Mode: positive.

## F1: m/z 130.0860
84.0418 <3>, 84.0804 <23> <C5H10N+ (loss of CH2O2)>, 117.0129 <2>, 127.0127 <5>, 130.0865 <100> <precursor>
Likely formula C6H11NO2 ([M+H]+, ion C6H12NO2+). Class: Carboxylic acids and derivatives. Confidence 0.97. tR 5.8 min.
Candidates for C6H11NO2 [M+H]+, with the chance of each: cycloleucine, NC1(C(=O)O)CCCC1 0.26; something else 0.74

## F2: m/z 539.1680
280.1282 <4>, 281.0800 <100> <C17H13O4+>, 282.0821 <19>, 299.0909 <15> <C17H15O5+>, 300.0898 <8>, 331.0543 <4>, 349.0613 <6>, 386.1091 <5>
Ion formula C30H28NaO8+; adduct and structure open. Confidence 0.99. tR 5.5 min.

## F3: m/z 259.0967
189.0544 <5> <C11H9O3+ (loss of C4H6O)>, 201.0537 <5> <C12H9O3+ (loss of C3H6O)>, 205.0486 <6> <C11H9O4+ (loss of C4H6)>, 213.0545 <3> <C13H9O3+ (loss of C2H6O)>, 217.0508 <6>, 227.0691 <9> <C14H11O3+ (loss of CH4O)>, 229.0488 <26> <C13H9O4+ (loss of C2H6)>, 230.0522 <3>, 244.0743 <4>, 259.0970 <100> <precursor>
Ion formula C15H15O4+; adduct and structure open. Confidence 1.00. tR 5.9 min.

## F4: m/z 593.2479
90.9779 <12>, 257.0680 <25>, 265.0861 <25>, 275.0764 <12> <C15H11F2NO2+•>, 285.0396 <10> <C15H9O6+>, 349.1411 <100>, 350.1421 <51>, 371.1054 <21>, 380.1149 <12>, 476.1324 <15>
Level 4: C33H34F2N2O6 | [M+H]+. tR 5.6 min.

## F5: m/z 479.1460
251.0684 <100> <C14H12NaO3+>, 252.0701 <23>, 269.0786 <24> <C14H14NaO4+>, 371.1006 <7>
Ion formula C28H24NaO6+; adduct and structure open. Class: Coumarins and derivatives. Confidence 0.99. tR 5.4 min.

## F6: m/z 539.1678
281.0787 <100> <C15H14NaO4+>, 282.0810 <18>, 299.0887 <17> <C15H16NaO5+>, 349.0555 <5>
Ion formula C30H28NaO8+; adduct and structure open. Confidence 0.99. tR 5.5 min.

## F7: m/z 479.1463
251.0686 <100> <C14H12NaO3+>, 252.0717 <17>, 269.0789 <23> <C14H14NaO4+>, 371.1057 <4>
Ion formula C28H24NaO6+; adduct and structure open. Class: Coumarins and derivatives. Confidence 0.99. tR 5.4 min.

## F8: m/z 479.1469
251.0681 <100> <C14H12NaO3+>, 252.0731 <14>, 269.0777 <16> <C14H14NaO4+>, 371.1025 <4> <C25H16NaO2+ (loss of C3H8O4)>
Ion formula C28H24NaO6+; adduct and structure open. Class: Coumarins and derivatives. Confidence 0.99. tR 5.5 min.

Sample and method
Acquired on: maXis 4G
Sample: method: maXis 4G LC-MS; run type: blank
Project: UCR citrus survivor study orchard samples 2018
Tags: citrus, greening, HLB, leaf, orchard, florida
